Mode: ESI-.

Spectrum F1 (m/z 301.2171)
	59.0139 / 24 C2H3O2-
	121.0294 / 100 C7H5O2-
	128.1676 / 11
	301.2174 / 41 C20H29O2- precursor
-> Composition C20H29O2-; not identified further. (p = 0.97). RT = 23.2 min Energy setting: 30.

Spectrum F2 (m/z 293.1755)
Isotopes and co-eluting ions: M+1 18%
	61.9882 / 27
	193.1593 / 100 C13H21O-
	208.0732 / 19 C11H12O4-•
	236.1064 / 17
	249.1855 / 68 C16H25O2-
	293.1770 / 61 C17H25O4- precursor
-> Composition C17H25O4-; not identified further. (p = 0.99). RT = 23.3 min Energy setting: 30.

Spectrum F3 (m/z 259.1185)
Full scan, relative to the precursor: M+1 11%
	59.0138 / 22 C2H3O2-
	61.9882 / 7
	73.0295 / 5 C3H5O2-
	87.0087 / 30 C3H3O3-
	94.9249 / 11
	99.0451 / 7 C5H7O2-
	121.0293 / 100 C7H5O2-
	143.0711 / 9 C7H11O3-
	200.8585 / 12
	259.1193 / 55 C12H19O6- precursor
-> Composition C12H19O6-; not identified further. (p = 0.97). RT = 23.6 min Energy setting: 30.

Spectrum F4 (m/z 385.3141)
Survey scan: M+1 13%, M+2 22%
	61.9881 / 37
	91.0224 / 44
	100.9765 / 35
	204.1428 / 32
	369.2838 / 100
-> No confident match or formula. RT = 23.5 min Energy setting: 30.

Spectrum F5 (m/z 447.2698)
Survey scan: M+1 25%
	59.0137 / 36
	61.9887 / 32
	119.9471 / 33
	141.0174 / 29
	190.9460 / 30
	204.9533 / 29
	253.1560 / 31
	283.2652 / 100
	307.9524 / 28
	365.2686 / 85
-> Unknown. RT = 23.5 min Energy setting: 30.

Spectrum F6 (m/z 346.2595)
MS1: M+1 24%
	59.0138 / 100 C2H3O2-
	121.0299 / 9 C7H5O2-
	235.9744 / 25
	271.9182 / 7
-> Composition C18H36NO5-; not identified further. (p = 0.98). RT = 23.8 min Energy setting: 30.
Ranked candidates for C16H33NO3 [M+CH3COO]-: Lauryl diethanolamide, CCCCCCCCCCCC(=O)N(CCO)CCO, p=0.28; N-[2-(2-hydroxyethoxy)ethyl]dodecanamide, CCCCCCCCCCCC(=O)NCCOCCO, p=0.04; other, p=0.68

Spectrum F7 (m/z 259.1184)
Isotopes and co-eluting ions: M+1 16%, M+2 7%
	59.0138 / 23 C2H3O2-
	73.0296 / 9 C3H5O2-
	87.0086 / 27 C3H3O3-
	94.9250 / 12
	99.0450 / 9 C5H7O2-
	119.9471 / 8
	121.0294 / 100 C7H5O2-
	143.0712 / 8 C7H11O3-
	200.8588 / 15
	259.1193 / 59 C12H19O6- precursor
-> Composition C12H19O6-; not identified further. (p = 0.97). RT = 23.4 min Energy setting: 30.

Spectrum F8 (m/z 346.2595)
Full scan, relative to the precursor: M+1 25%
	59.0137 / 100 C2H3O2-
	121.0296 / 14 C7H5O2-
	214.8326 / 9
	235.9749 / 27
-> Composition C18H36NO5-; not identified further. (p = 0.98). RT = 23.6 min Energy setting: 30.
Ranked candidates for C16H33NO3 [M+CH3COO]-: Lauryl diethanolamide, CCCCCCCCCCCC(=O)N(CCO)CCO, p=0.28; N-[2-(2-hydroxyethoxy)ethyl]dodecanamide, CCCCCCCCCCCC(=O)NCCOCCO, p=0.04; other, p=0.68

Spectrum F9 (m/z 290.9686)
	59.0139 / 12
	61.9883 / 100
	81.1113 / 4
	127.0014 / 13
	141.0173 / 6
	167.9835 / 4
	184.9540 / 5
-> Unassigned. RT = 23.8 min Energy setting: 30.

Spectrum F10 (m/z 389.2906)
	59.0138 / 100 C2H3O2-
	61.9884 / 2
	143.9908 / 4
-> Composition C21H41O6-; not identified further. (p = 0.93). RT = 23.6 min Energy setting: 30.

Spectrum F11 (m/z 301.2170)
	59.0138 / 16 C2H3O2-
	109.9632 / 9
	121.0293 / 100 C7H5O2-
	208.8637 / 11
	261.0293 / 12
	301.2197 / 30 C20H29O2- precursor
-> Composition C20H29O2-; not identified further. (p = 0.98). RT = 23.3 min Energy setting: 30.

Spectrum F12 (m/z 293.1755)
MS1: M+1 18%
	59.0139 / 17 C2H3O2-
	61.9883 / 24
	74.0257 / 13
	166.0632 / 17 C9H10O3-•
	193.1598 / 100 C13H21O-
	197.9249 / 12
	208.0734 / 13 C11H12O4-•
	249.1873 / 51
	293.1765 / 48 C17H25O4- precursor
-> Composition C17H25O4-; not identified further. (p = 0.99). RT = 23.4 min Energy setting: 30.

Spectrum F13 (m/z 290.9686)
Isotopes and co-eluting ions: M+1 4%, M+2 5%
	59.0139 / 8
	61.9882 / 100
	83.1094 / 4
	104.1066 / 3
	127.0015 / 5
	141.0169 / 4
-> Unknown. RT = 23.5 min Energy setting: 30.

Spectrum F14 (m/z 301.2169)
	59.0139 / 15 C2H3O2-
	121.0293 / 100 C7H5O2-
	148.1517 / 9
	197.9750 / 9
	301.2181 / 24 C20H29O2- precursor
-> Composition C20H29O2-; not identified further. (p = 0.96). RT = 23.6 min Energy setting: 30.

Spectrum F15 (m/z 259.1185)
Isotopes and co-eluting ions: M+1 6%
	59.0140 / 34 C2H3O2-
	63.0213 / 34
	121.0297 / 100 C7H5O2-
	259.1177 / 51 C12H19O6- precursor
-> Composition C12H19O6-; not identified further. (p = 0.93). RT = 23.3 min Energy setting: 30.

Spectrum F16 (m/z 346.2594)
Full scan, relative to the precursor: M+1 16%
	54.0397 / 10
	59.0139 / 100 C2H3O2-
	111.0230 / 10
	121.0296 / 13 C7H5O2-
	164.1995 / 8
	235.9746 / 24
-> Composition C18H36NO5-; not identified further. (p = 0.98). RT = 23.2 min Energy setting: 30.
Ranked candidates for C16H33NO3 [M+CH3COO]-: Lauryl diethanolamide, CCCCCCCCCCCC(=O)N(CCO)CCO, p=0.28; N-[2-(2-hydroxyethoxy)ethyl]dodecanamide, CCCCCCCCCCCC(=O)NCCOCCO, p=0.04; other, p=0.68

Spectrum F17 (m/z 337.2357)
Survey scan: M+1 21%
	59.0141 / 12 C2H3O2-
	101.8812 / 10
	255.2332 / 100 C16H31O2-
	337.2356 / 17 C18H34NaO4- precursor
-> Composition C18H34NaO4-; not identified further. Another ion of the same compound would help confirm this. (p = 0.91). RT = 23.4 min Energy setting: 30.

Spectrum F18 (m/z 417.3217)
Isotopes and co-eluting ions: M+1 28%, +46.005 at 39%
	50.0760 / 9
	58.9918 / 9
	59.0138 / 100 C2H3O2-
	392.4482 / 8
-> Composition C23H45O6-; not identified further. (p = 0.93). RT = 23.3 min Energy setting: 30.

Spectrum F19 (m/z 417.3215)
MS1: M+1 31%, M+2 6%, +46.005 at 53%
	59.0138 / 100 C2H3O2-
	61.9882 / 3
	146.9667 / 2
	171.0284 / 2
-> Composition C23H45O6-; not identified further. (p = 0.96). RT = 23.6 min Energy setting: 30.

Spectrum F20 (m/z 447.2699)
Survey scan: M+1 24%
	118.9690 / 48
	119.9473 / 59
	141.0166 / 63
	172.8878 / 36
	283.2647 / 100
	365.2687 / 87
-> Unassigned. RT = 23.8 min Energy setting: 30.

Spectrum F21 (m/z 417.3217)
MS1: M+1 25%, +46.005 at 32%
	59.0138 / 100 C2H3O2-
	61.9882 / 4
	171.0281 / 2
-> Composition C23H45O6-; not identified further. (p = 0.96). RT = 23.5 min Energy setting: 30.

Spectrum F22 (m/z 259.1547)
	59.0139 / 37 C2H3O2-
	121.0297 / 100 C7H5O2-
	259.1541 / 48 C13H23O5- precursor
-> Composition C13H23O5-; not identified further. (p = 0.97). RT = 23.5 min Energy setting: 30.

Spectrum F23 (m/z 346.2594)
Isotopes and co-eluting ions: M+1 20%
	59.0139 / 100 C2H3O2-
	119.9470 / 11
	121.0291 / 13 C7H5O2-
	176.7927 / 13
	235.9740 / 42
-> Composition C18H36NO5-; not identified further. (p = 0.98). RT = 23.4 min Energy setting: 30.
Ranked candidates for C16H33NO3 [M+CH3COO]-: Lauryl diethanolamide, CCCCCCCCCCCC(=O)N(CCO)CCO, p=0.28; N-[2-(2-hydroxyethoxy)ethyl]dodecanamide, CCCCCCCCCCCC(=O)NCCOCCO, p=0.04; other, p=0.68

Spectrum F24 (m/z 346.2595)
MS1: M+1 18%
	59.0138 / 100 C2H3O2-
	121.0295 / 11 C7H5O2-
	235.9747 / 24
	285.3341 / 9
-> Composition C18H36NO5-; not identified further. (p = 0.98). RT = 23.7 min Energy setting: 30.
Ranked candidates for C16H33NO3 [M+CH3COO]-: Lauryl diethanolamide, CCCCCCCCCCCC(=O)N(CCO)CCO, p=0.28; N-[2-(2-hydroxyethoxy)ethyl]dodecanamide, CCCCCCCCCCCC(=O)NCCOCCO, p=0.04; other, p=0.68

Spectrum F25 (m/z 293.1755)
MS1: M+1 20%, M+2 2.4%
	61.9883 / 26
	193.1592 / 100 C13H21O-
	249.1866 / 39 C16H25O2-
	260.8650 / 15
	278.3123 / 17
	293.1764 / 68 C17H25O4- precursor
-> Composition C17H25O4-; not identified further. (p = 1.00). RT = 23.2 min Energy setting: 30.

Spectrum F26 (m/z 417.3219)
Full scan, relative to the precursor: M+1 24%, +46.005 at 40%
	59.0138 / 100 C2H3O2-
	61.9883 / 4
	146.9663 / 2
-> Composition C23H45O6-; not identified further. (p = 0.96). RT = 23.4 min Energy setting: 30.

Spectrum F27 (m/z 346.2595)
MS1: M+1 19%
	59.0138 / 100 C2H3O2-
	68.9348 / 7
	119.9472 / 9
	121.0300 / 11 C7H5O2-
	235.9745 / 25
	308.7375 / 8
	314.3024 / 7
	318.0367 / 7
	340.1596 / 6
-> Composition C18H36NO5-; not identified further. (p = 0.98). RT = 23.3 min Energy setting: 30.
Ranked candidates for C16H33NO3 [M+CH3COO]-: Lauryl diethanolamide, CCCCCCCCCCCC(=O)N(CCO)CCO, p=0.28; N-[2-(2-hydroxyethoxy)ethyl]dodecanamide, CCCCCCCCCCCC(=O)NCCOCCO, p=0.04; other, p=0.68

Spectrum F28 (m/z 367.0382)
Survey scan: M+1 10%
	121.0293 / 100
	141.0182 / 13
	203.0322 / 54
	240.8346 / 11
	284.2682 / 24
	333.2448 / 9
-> Not annotated. RT = 23.3 min Energy setting: 30.

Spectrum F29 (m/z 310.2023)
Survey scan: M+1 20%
	59.0139 / 4
	61.9883 / 18
	98.0246 / 100 C4H4NO2-
	146.9663 / 9
	223.2069 / 10 C15H27O-
	248.2019 / 15 C16H26NO-
	266.2127 / 19 C16H28NO2-
	267.1957 / 8 C16H27O3-
	292.1926 / 4
	310.2039 / 6 C17H28NO4- precursor
-> Ion formula probably C17H28NO4-. (p = 0.86). RT = 23.5 min Energy setting: 30.

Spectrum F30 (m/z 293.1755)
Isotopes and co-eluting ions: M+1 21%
	61.9885 / 22
	193.1591 / 100 C13H21O-
	208.0748 / 13 C11H12O4-•
	249.1869 / 58 C16H25O2-
	293.1769 / 71 C17H25O4- precursor
-> Composition C17H25O4-; not identified further. (p = 0.99). RT = 23.6 min Energy setting: 30.

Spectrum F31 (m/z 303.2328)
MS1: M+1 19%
	59.0138 / 59 C2H3O2-
	61.9883 / 11
	87.0085 / 15
	97.0656 / 7 C6H9O-
	100.9333 / 20
	121.0294 / 31 C7H5O2-
	139.0078 / 11
	158.9755 / 18
	185.0812 / 7
	303.2332 / 100 C20H31O2- precursor
-> Composition C20H31O2-; not identified further. (p = 0.97). RT = 23.2 min Energy setting: 30.

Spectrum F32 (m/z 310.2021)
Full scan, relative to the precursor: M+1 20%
	59.0138 / 4 C2H3O2-
	61.9882 / 20
	98.0246 / 100 C4H4NO2-
	146.9661 / 12
	223.2069 / 13 C15H27O-
	248.2014 / 16 C16H26NO-
	266.2126 / 20 C16H28NO2-
	267.1970 / 6 C16H27O3-
	292.1916 / 5 C17H26NO3-
	310.2029 / 7 C17H28NO4- precursor
-> Ion formula probably C17H28NO4-. (p = 0.86). RT = 23.4 min Energy setting: 30.

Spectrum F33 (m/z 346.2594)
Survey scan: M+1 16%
	59.0138 / 100 C2H3O2-
	61.9882 / 6
	116.9725 / 2
	119.9467 / 6
	121.0293 / 10 C7H5O2-
	121.9439 / 2
	146.9662 / 2
	235.9736 / 27
	265.0484 / 2
-> Composition C18H36NO5-; not identified further. (p = 0.98). RT = 23.5 min Energy setting: 30.
Ranked candidates for C16H33NO3 [M+CH3COO]-: Lauryl diethanolamide, CCCCCCCCCCCC(=O)N(CCO)CCO, p=0.28; N-[2-(2-hydroxyethoxy)ethyl]dodecanamide, CCCCCCCCCCCC(=O)NCCOCCO, p=0.04; other, p=0.68

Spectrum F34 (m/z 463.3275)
	59.0138 / 30 C2H3O2-
	69.9009 / 14
	97.9468 / 14
	283.2638 / 100 C18H35O2-
	403.3107 / 19
-> Composition C24H47O8-; not identified further. Another ion of the same compound would help confirm this. (p = 0.91). RT = 23.6 min Energy setting: 30.

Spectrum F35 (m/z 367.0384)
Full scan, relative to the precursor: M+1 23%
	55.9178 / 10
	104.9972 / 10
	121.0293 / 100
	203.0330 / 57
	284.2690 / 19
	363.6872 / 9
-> Not annotated. RT = 23.2 min Energy setting: 30.

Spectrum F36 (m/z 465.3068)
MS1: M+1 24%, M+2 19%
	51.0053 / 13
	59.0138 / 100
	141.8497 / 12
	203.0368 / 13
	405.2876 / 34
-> No annotation. RT = 23.3 min Energy setting: 30.

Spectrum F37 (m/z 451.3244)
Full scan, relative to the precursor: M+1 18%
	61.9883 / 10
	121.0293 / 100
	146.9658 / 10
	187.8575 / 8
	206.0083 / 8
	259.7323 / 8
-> Not annotated. RT = 23.5 min Energy setting: 30.

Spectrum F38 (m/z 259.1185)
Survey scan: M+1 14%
	87.0090 / 31 C3H3O3-
	121.0295 / 100 C7H5O2-
	176.0475 / 24 C10H8O3-•
	259.1206 / 49 C12H19O6- precursor
-> Composition C12H19O6-; not identified further. (p = 0.92). RT = 23.5 min Energy setting: 30.

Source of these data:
Organism: Caenorhabditis elegans
Mass spectrometer: Thermo Orbitrap ID-X Tribrid
Study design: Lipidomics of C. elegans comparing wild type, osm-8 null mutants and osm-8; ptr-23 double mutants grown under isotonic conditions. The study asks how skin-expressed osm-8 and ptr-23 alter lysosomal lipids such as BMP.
Run details: time: day 1 adult; method: negative mode lipidomics, C18; material: whole worms (day 1 adults); genotype: osm-8(dr170) ptr-23(dr180) double mutant; medium: NGM plates with OP50, 51 mM NaCl
Project: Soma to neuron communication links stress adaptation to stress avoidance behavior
